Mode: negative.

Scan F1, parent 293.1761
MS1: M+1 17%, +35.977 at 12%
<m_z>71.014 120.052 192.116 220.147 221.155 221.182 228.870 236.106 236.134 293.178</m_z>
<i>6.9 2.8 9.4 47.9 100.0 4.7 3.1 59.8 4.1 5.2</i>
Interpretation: Unassigned. RT = 7.0 min Energy setting: 77.

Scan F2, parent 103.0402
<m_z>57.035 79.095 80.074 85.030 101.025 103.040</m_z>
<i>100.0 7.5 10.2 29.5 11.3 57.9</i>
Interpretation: The ion is C4H7O3-. RT = 7.0 min Energy setting: 77.
Assigned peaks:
- 57.035 C3H5O- (CH2O2 lost)
- 85.030 C4H5O2- (H2O lost)
- 103.040 C4H7O3- (precursor)

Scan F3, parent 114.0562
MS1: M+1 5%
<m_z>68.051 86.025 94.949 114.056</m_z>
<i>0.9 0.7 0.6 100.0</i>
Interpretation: The ion is C5H8NO2-. RT = 7.2 min Energy setting: 77.
Assigned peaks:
- 68.051 C4H6N- (CH2O2 lost)
- 86.025 C3H4NO2- (C2H4 lost)
- 114.056 C5H8NO2- (precursor)

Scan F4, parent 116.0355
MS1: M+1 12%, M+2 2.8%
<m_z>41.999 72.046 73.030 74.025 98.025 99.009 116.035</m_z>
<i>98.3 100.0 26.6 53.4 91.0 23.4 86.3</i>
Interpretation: The ion is C4H6NO3-. RT = 7.9 min Energy setting: 77.
Assigned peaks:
- 41.999 CNO- (C3H6O2 lost)
- 72.046 C3H6NO- (CO2 lost)
- 73.030 C3H5O2- (HNCO lost)
- 74.025 C2H4NO2- (C2H2O lost)
- 98.025 C4H4NO2- (H2O lost)
- 99.009 C4H3O3- (NH3 lost)
- 116.035 C4H6NO3- (precursor)

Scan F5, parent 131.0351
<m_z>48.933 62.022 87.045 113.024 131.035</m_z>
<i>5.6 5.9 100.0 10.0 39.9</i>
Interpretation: C5H7O4-; most likely C5H8O4 as [M-H]-. No structure assigned. RT = 7.9 min Energy setting: 77.
Assigned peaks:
- 87.045 C4H7O2- (CO2 lost)
- 113.024 C5H5O3- (H2O lost)
- 131.035 C5H7O4- (precursor)
Chance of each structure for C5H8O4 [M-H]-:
- Glutaric acid, O=C(O)CCCC(=O)O 0.36
- 2-hydroxy-2-methyl-3-oxobutanoic acid, CC(=O)C(C)(O)C(=O)O 0.07
- Methylsuccinic acid, CC(CC(=O)O)C(=O)O 0.06
- not listed 0.51

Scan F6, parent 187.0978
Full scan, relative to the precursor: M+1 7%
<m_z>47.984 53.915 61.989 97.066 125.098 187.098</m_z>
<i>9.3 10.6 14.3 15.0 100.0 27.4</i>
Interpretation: The ion is C9H15O4-. Class: Fatty Acyls. RT = 7.9 min Energy setting: 77.
Assigned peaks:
- 97.066 C6H9O- (C3H6O3 lost)
- 125.098 C8H13O- (CH2O3 lost)
- 187.098 C9H15O4- (precursor)

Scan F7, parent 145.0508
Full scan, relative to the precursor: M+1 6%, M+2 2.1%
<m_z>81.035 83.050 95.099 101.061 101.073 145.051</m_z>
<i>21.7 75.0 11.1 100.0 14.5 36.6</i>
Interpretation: The ion is C6H9O4-. Class: Fatty Acyls. RT = 7.9 min Energy setting: 77.
Assigned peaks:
- 81.035 C5H5O- (CH2O2 + H2O lost)
- 83.050 C5H7O- (CH2O3 lost)
- 101.061 C5H9O2- (CO2 lost)
- 145.051 C6H9O4- (precursor)

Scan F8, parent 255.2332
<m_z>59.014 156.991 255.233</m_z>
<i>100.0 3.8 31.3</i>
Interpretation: C16H31O2-; most likely C16H32O2 as [M-H]-. No structure assigned. Class: Fatty Acyls. RT = 8.1 min Energy setting: 77.
Assigned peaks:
- 59.014 C2H3O2-
- 255.233 C16H31O2- (precursor)
Chance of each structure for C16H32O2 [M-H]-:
- Palmitic acid, CCCCCCCCCCCCCCCC(=O)O 0.30
- Tetradecyl acetate, CCCCCCCCCCCCCCOC(C)=O 0.07
- not listed 0.63

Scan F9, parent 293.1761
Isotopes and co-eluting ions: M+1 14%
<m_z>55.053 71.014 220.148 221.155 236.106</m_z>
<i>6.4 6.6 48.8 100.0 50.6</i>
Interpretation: Level 4: C17H25O4-. RT = 9.3 min Energy setting: 77.
Assigned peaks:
- 71.014 C3H3O2-
- 220.148 C14H20O2-•
- 221.155 C14H21O2- (C3H4O2 lost)
- 236.106 C13H16O4-•

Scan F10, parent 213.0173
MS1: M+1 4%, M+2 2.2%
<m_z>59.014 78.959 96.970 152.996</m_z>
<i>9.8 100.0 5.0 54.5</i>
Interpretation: The ion is C5H10O7P-. Class: Glycerophospholipids. RT = 9.6 min Energy setting: 77.
Assigned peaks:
- 59.014 C2H3O2-
- 78.959 O3P-
- 96.970 H2O4P-
- 152.996 C3H6O5P- (C2H4O2 lost)

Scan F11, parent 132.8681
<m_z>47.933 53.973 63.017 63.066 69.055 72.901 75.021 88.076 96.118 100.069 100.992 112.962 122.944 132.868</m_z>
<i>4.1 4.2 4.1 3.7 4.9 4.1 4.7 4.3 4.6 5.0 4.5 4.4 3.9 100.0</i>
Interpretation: Not annotated. RT = 9.6 min Energy setting: 77.

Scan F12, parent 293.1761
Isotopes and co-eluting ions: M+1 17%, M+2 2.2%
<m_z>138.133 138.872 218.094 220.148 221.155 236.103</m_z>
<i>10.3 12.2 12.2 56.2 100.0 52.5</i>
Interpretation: Not annotated. RT = 9.6 min Energy setting: 77.

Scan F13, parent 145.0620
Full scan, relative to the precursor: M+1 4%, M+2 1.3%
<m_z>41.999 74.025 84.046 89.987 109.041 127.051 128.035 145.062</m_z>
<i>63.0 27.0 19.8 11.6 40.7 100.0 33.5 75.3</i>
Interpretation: [M-H]- of Glutamine (C5H10N2O3); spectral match. NC(=O)CCC(N)C(=O)O The isomer Ala-gly (CC(N)C(=O)NCC(=O)O) fits about as well. Compound class: Organic acids and derivatives / Carboxylic acids and derivatives. RT = 9.9 min Energy setting: 77.
Assigned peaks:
- 74.025 C2H4NO2- (C3H5NO lost)
- 84.046 C4H6NO- (CH3NO2 lost)
- 109.041 C5H5N2O- (2 H2O lost)
- 127.051 C5H7N2O2- (H2O lost)
- 128.035 C5H6NO3- (NH3 lost)
- 145.062 C5H9N2O3- (precursor)

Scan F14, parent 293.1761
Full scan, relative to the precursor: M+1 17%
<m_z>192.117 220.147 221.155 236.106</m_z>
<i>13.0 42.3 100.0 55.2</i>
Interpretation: C17H25O4-; most likely C17H26O4 as [M-H]-. No structure assigned. RT = 10.3 min Energy setting: 77.
Assigned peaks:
- 192.117 C12H16O2-•
- 220.147 C14H20O2-•
- 221.155 C14H21O2- (C3H4O2 lost)
- 236.106 C13H16O4-•
Chance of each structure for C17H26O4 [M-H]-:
- CC(C)(C)C1=CC(O)(CCC(=O)O)C=C(C(C)(C)C)C1=O 0.36
- CCOC(=O)C1=CC(O)(C(C)(C)C)C(=O)C(C(C)(C)C)=C1 0.04
- (3,5-ditert-butyl-4-hydroxyphenyl) 3-hydroxypropanoate, CC(C)(C)c1cc(OC(=O)CCO)cc(C(C)(C)C)c1O 0.04
- not listed 0.56

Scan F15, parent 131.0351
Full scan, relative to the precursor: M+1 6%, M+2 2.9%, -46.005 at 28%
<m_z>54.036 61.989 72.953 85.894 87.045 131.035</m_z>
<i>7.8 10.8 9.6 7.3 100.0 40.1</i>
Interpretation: The ion is C5H7O4-. RT = 10.5 min Energy setting: 77.
Assigned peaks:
- 87.045 C4H7O2- (CO2 lost)
- 131.035 C5H7O4- (precursor)

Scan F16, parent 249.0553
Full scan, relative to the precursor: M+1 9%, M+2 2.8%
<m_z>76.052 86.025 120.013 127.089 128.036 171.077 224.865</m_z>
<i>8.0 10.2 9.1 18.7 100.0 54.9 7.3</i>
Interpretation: Level 2: gamma-Glutamylcysteine | C8H14N2O5S | [M-H]- | NC(CCC(=O)NC(CS)C(=O)O)C(=O)O. (Organic acids and derivatives > Carboxylic acids and derivatives). RT = 11.0 min Energy setting: 77.
Assigned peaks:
- 86.025 C3H4NO2-
- 120.013 C3H6NO2S-
- 127.089 C6H11N2O-
- 128.036 C5H6NO3- (*C(=O)CCC(N)C(=O)O)
- 171.077 C7H11N2O3- (CH2O2S lost)

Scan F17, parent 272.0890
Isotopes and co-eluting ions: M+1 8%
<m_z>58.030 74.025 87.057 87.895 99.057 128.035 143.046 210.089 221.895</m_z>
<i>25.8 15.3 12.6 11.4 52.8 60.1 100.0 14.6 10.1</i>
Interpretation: The ion is C10H14N3O6-. Class: Carboxylic acids and derivatives. RT = 11.2 min Energy setting: 77.
Assigned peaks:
- 58.030 C2H4NO-
- 74.025 C2H4NO2-
- 87.057 C3H7N2O-
- 99.057 C4H7N2O-
- 128.035 C5H6NO3-
- 143.046 C5H7N2O3-
- 210.089 C9H12N3O3- (CH2O3 lost)

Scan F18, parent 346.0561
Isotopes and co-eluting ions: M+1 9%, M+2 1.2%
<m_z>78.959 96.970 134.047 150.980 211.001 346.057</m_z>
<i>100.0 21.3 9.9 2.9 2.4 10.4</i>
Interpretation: Putatively adenosine 5'-monophosphate (C10H14N5O7P, [M-H]-): Nc1ncnc2c1ncn2C1OC(COP(=O)(O)O)C(O)C1O The isomer 3'-AMP (Nc1ncnc2c1ncn2C1OC(CO)C(OP(=O)(O)O)C1O) fits about as well. Class: Nucleosides, nucleotides, and analogues / Purine nucleotides. RT = 11.3 min Energy setting: 77.
Assigned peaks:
- 78.959 O3P-
- 96.970 H2O4P-
- 134.047 C5H4N5-
- 150.980 C3H4O5P-
- 211.001 C5H8O7P-
- 346.057 C10H13N5O7P- (precursor)

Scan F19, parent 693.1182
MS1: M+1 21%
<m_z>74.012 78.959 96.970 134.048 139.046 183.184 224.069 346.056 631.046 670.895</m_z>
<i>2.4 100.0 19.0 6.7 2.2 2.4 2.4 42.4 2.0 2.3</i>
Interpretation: The ion is C20H27N10O14P2-. Class: Purine nucleotides. RT = 11.3 min Energy setting: 77.
Assigned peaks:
- 78.959 O3P-
- 96.970 H2O4P-
- 134.048 C5H4N5-

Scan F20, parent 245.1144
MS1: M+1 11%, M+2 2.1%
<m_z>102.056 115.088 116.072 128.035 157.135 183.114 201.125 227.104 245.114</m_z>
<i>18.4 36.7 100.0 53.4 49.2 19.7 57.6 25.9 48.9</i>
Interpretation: Putatively Val-Glu (C10H18N2O5, [M-H]-): CC(C)C(N)C(=O)NC(CCC(=O)O)C(=O)O. Compound class: Organic acids and derivatives / Carboxylic acids and derivatives. RT = 11.3 min Energy setting: 77.
Assigned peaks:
- 102.056 C4H8NO2-
- 115.088 C5H11N2O- (*NC(=O)C(N)C(C)C)
- 116.072 C5H10NO2-
- 128.035 C5H6NO3-
- 157.135 C8H17N2O- (C2O4 lost)
- 183.114 C9H15N2O2- (CH2O3 lost)
- 201.125 C9H17N2O3- (CO2 lost)
- 227.104 C10H15N2O4- (H2O lost)
- 245.114 C10H17N2O5- (precursor)

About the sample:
Sample origin: Escherichia coli
MS platform: Thermo Orbitrap Exploris 240
Dose: 4x MIC
Time: 0 h
Strain: clinical isolate
Material: bacterial cell pellet
Dataset: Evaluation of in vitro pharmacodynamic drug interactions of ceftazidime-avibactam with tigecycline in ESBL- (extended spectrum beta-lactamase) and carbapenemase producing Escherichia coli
